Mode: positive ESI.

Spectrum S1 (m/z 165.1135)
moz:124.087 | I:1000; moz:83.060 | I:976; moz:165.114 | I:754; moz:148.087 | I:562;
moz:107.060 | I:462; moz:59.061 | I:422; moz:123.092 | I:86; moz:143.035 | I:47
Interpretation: The ion is C8H13N4+. RT = 0.1 min.
Annotated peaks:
59.061: C2H7N2+
83.060: C4H7N2+ loss of C4H6N2
107.060: C6H7N2+ loss of C2H6N2
123.092: C7H11N2+ loss of CH2N2
124.087: C6H10N3+ loss of C2H3N
148.087: C8H10N3+ loss of NH3
165.114: precursor

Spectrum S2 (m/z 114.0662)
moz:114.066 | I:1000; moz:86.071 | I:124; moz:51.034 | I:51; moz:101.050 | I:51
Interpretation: C4H8N3O+; most likely C4H7N3O as [M+H]+. No structure assigned. RT = 0.1 min.
Annotated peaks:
86.071: C3H8N3+ loss of CO
114.066: precursor
Chance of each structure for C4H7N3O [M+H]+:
Creatinine, CN1CC(=O)NC1=N: 0.30
other: 0.70

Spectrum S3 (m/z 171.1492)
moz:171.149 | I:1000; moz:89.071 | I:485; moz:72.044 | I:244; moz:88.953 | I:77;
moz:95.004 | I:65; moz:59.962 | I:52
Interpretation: C9H19N2O+; most likely C9H18N2O as [M+H]+. No structure assigned. RT = 0.1 min.
Annotated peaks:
72.044: C3H6NO+ loss of C6H13N
89.071: C3H9N2O+ loss of C6H10
171.149: precursor
Chance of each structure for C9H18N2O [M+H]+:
3-Cyclohexyl-1,1-dimethylurea, CN(C)C(=O)NC1CCCCC1: 0.14
other: 0.86

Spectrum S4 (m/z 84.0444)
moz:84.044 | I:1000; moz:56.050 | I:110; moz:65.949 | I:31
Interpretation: The ion is C4H6NO+. May be an in-source fragment. RT = 0.1 min.
Annotated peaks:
56.050: C3H6N+ loss of CO
84.044: precursor

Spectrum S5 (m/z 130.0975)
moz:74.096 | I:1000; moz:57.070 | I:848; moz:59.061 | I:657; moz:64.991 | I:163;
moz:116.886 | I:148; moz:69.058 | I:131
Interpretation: The ion is C5H12N3O+. RT = 0.1 min.
Annotated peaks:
57.070: C4H9+ loss of CH3N3O
59.061: C2H7N2+ loss of C3H5NO
74.096: C4H12N+ loss of CN2O

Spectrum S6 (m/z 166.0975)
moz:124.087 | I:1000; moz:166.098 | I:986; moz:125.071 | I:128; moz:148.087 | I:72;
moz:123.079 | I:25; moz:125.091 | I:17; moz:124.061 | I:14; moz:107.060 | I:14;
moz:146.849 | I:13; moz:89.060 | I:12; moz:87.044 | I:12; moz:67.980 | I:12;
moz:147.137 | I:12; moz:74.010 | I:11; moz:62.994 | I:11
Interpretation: The ion is C8H12N3O+. Likely class: Organonitrogen compounds. RT = 0.2 min.
Annotated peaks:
124.087: C6H10N3+ loss of C2H2O
125.071: C6H9N2O+ loss of C2H3N
148.087: C8H10N3+ loss of H2O
166.098: precursor

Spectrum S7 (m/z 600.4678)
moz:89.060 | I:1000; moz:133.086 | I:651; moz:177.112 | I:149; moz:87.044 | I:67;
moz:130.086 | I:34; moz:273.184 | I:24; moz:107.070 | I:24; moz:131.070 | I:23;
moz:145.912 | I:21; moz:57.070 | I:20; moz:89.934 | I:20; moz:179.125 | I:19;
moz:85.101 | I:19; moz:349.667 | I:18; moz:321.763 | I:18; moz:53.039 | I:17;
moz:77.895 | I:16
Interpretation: Polidocanol, CCCCCCCCCCCCOCCOCCOCCOCCOCCOCCOCCOCCOCCO or a close isomer (C30H62O10, [M+NH4]+). Likely class: Organooxygen compounds. RT = 0.2 min.
Annotated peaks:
87.044: C4H7O2+
89.060: C4H9O2+
133.086: C6H13O3+
177.112: C8H17O4+
Chance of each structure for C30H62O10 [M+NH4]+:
Polidocanol, CCCCCCCCCCCCOCCOCCOCCOCCOCCOCCOCCOCCOCCO: 0.42
other: 0.58

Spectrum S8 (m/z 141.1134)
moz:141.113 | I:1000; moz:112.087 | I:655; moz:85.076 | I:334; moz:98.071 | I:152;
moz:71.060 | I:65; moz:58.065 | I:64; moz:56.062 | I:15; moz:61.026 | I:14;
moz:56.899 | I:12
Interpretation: [M+H]+, C6H12N4, C1N2CN3CN(C2)CN1C3, Methenamine [level 2]. Compound class: Organoheterocyclic compounds > Triazinanes. RT = 0.4 min.
Annotated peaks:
58.065: C3H8N+ loss of C3H5N3
71.060: C3H7N2+ loss of C3H6N2
85.076: C4H9N2+ loss of C2H4N2
98.071: C4H8N3+ loss of C2H5N
112.087: C5H10N3+ loss of CH3N
141.113: precursor

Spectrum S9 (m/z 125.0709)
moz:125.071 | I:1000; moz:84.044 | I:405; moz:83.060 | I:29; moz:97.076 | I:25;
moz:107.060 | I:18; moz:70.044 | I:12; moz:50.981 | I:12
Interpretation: The ion is C6H9N2O+. RT = 0.4 min.
Annotated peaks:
83.060: C4H7N2+ loss of C2H2O
84.044: C4H6NO+ loss of C2H3N
97.076: C5H9N2+ loss of CO
107.060: C6H7N2+ loss of H2O
125.071: precursor

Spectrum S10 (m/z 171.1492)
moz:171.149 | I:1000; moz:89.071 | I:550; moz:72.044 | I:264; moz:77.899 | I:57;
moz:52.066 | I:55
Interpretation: C9H19N2O+; most likely C9H18N2O as [M+H]+. No structure assigned. RT = 0.4 min.
Annotated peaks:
72.044: C3H6NO+ loss of C6H13N
89.071: C3H9N2O+ loss of C6H10
171.149: precursor
Chance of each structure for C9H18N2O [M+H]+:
3-Cyclohexyl-1,1-dimethylurea, CN(C)C(=O)NC1CCCCC1: 0.40
other: 0.60

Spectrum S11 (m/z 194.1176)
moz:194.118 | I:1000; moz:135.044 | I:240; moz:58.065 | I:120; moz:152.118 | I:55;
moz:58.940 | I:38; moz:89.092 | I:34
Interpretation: C11H16NO2+; most likely C11H15NO2 as [M+H]+. No structure assigned. RT = 0.4 min.
Annotated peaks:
58.065: C3H8N+
135.044: C8H7O2+ loss of C3H9N
194.118: precursor
Chance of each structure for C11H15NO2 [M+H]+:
1,3-Benzodioxolylbutanamine, CCC(N)Cc1ccc2c(c1)OCO2: 0.22
other: 0.78

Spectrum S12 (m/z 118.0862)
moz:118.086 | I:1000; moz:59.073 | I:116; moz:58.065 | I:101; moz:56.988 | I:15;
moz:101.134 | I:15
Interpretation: The ion is C5H12NO2+. Likely class: Carboxylic acids and derivatives. RT = 0.5 min.
Annotated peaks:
58.065: C3H8N+ loss of C2H4O2
118.086: precursor

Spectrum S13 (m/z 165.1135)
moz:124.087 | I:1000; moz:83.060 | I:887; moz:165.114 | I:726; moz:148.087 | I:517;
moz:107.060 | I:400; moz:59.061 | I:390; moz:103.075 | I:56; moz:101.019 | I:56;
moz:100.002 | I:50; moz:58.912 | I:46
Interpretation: The ion is C8H13N4+. RT = 0.5 min.
Annotated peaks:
59.061: C2H7N2+
83.060: C4H7N2+ loss of C4H6N2
107.060: C6H7N2+ loss of C2H6N2
124.087: C6H10N3+ loss of C2H3N
148.087: C8H10N3+ loss of NH3
165.114: precursor

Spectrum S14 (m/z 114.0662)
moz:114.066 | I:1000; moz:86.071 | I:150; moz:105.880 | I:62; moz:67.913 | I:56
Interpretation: C4H8N3O+; most likely C4H7N3O as [M+H]+. No structure assigned. RT = 0.6 min.
Annotated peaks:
86.071: C3H8N3+ loss of CO
114.066: precursor
Chance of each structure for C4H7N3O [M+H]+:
Creatinine, CN1CC(=O)NC1=N: 0.30
other: 0.70

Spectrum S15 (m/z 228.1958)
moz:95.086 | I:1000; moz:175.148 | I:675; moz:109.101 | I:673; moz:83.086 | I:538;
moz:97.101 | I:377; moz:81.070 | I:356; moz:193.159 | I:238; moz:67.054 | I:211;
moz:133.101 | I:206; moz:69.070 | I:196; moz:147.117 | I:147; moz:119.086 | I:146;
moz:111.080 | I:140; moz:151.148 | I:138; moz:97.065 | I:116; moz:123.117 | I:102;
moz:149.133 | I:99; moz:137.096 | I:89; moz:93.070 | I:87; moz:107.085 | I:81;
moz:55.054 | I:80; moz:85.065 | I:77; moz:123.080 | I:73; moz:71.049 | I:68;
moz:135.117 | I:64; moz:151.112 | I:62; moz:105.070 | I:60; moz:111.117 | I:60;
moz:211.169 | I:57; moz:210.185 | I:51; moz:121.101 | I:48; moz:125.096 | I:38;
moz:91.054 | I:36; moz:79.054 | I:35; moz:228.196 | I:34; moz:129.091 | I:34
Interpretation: The ion is C13H26NO2+. Likely class: Fatty Acyls. RT = 0.8 min.
Annotated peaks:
55.054: C4H7+
67.054: C5H7+
69.070: C5H9+
71.049: C4H7O+
81.070: C6H9+
83.086: C6H11+
85.065: C5H9O+
93.070: C7H9+
95.086: C7H11+
97.065: C6H9O+
97.101: C7H13+
105.070: C8H9+
107.085: C8H11+
109.101: C8H13+
111.080: C7H11O+
111.117: C8H15+
119.086: C9H11+
121.101: C9H13+
123.080: C8H11O+
123.117: C9H15+
133.101: C10H13+ loss of C3H13NO2
135.117: C10H15+ loss of C3H11NO2
147.117: C11H15+ loss of C2H11NO2
149.133: C11H17+ loss of C2H9NO2
151.112: C10H15O+ loss of C3H11NO
151.148: C11H19+ loss of C2H7NO2
175.148: C13H19+ loss of 2 H2O + NH3
193.159: C13H21O+ loss of H2O + NH3
210.185: C13H24NO+ loss of H2O
211.169: C13H23O2+ loss of NH3
228.196: precursor

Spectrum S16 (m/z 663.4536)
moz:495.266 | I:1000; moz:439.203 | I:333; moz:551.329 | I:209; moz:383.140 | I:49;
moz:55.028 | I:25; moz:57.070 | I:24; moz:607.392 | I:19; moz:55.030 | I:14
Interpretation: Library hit: Tris(2,4-di-tert-butylphenyl)phosphate; C42H63O4P; [M+H]+; CC(C)(C)c1ccc(OP(=O)(Oc2ccc(C(C)(C)C)cc2C(C)(C)C)Oc2ccc(C(C)(C)C)cc2C(C)(C)C)c(C(C)(C)C)c1. Class: Organic phosphoric acids and derivatives. RT = 0.8 min.
Annotated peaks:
383.140: C22H24O4P+
439.203: C26H32O4P+
495.266: C30H40O4P+
551.329: C34H48O4P+
607.392: C38H56O4P+ loss of C4H8

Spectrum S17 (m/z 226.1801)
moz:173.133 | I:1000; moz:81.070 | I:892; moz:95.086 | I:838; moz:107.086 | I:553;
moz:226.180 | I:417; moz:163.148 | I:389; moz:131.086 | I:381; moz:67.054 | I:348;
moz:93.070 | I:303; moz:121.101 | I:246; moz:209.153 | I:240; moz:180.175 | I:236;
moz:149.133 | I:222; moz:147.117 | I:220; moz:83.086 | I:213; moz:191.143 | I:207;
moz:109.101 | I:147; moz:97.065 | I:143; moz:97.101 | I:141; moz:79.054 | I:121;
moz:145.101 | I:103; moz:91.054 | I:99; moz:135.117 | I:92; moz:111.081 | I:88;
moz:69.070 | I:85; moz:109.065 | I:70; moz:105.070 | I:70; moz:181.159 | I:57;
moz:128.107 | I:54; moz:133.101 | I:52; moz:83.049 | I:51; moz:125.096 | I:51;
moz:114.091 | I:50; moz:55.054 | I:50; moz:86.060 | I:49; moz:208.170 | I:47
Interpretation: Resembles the [M+H-H2O]+ spectrum of Brassylic acid (O=C(O)CCCCCCCCCCCC(=O)O, m/z 227.1642); the precursor differs by +HN -O. Ion formula C13H24NO2+. Reads as O replaced by NH (such as acid to amide). The formula is firmer than the structure. RT = 0.9 min.
Annotated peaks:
79.054: C6H7+
81.070: C6H9+
83.049: C5H7O+
83.086: C6H11+
91.054: C7H7+
93.070: C7H9+
95.086: C7H11+
97.065: C6H9O+
97.101: C7H13+
105.070: C8H9+
107.086: C8H11+
109.101: C8H13+
111.081: C7H11O+
114.091: C6H12NO+
121.101: C9H13+
125.096: C8H13O+
128.107: C7H14NO+ loss of C6H10O
131.086: C10H11+ loss of C3H13NO2
135.117: C10H15+ loss of C3H9NO2
145.101: C11H13+ loss of C2H11NO2
147.117: C11H15+ loss of C2H9NO2
149.133: C11H17+ loss of C2H7NO2
163.148: C12H19+ loss of CH5NO2
173.133: C13H17+ loss of 2 H2O + NH3
180.175: C12H22N+ loss of CH2O2
181.159: C12H21O+ loss of CH3NO
191.143: C13H19O+ loss of H2O + NH3
208.170: C13H22NO+ loss of H2O
209.153: C13H21O2+ loss of NH3
226.180: precursor

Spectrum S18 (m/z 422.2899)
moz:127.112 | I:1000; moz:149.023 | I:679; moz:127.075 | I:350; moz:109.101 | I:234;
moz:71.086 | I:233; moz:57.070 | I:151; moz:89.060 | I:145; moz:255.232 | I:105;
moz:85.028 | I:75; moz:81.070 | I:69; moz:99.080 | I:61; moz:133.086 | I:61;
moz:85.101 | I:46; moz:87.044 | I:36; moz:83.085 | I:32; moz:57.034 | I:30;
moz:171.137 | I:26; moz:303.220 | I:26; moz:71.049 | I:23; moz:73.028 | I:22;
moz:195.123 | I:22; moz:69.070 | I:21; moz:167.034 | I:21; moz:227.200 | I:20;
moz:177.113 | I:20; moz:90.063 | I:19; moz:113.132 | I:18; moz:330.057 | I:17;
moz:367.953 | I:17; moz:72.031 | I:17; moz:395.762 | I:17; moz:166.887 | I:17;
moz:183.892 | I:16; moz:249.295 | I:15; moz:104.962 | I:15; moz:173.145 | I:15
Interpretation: C24H40NO5+; most likely C24H36O5 as [M+NH4]+. No structure assigned. Likely class: Benzene and substituted derivatives. RT = 0.9 min.
Annotated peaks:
57.070: C4H9+
71.086: C5H11+
81.070: C6H9+
85.028: C4H5O2+
85.101: C6H13+
99.080: C6H11O+
109.101: C8H13+
127.075: C7H11O2+
127.112: C8H15O+
149.023: C8H5O3+
255.232: C16H31O2+

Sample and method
Sample origin: Komagataella phaffii
Mass spectrometer: Q Exactive HF
Method: HILIC BEH Amide, positive mode, ddMS2, Q Exactive HF
Carbon isotope: 12C (unlabelled)
Data set: Komagataella phaffii metabolites BEH Amide 10mM HCOONH4 15min
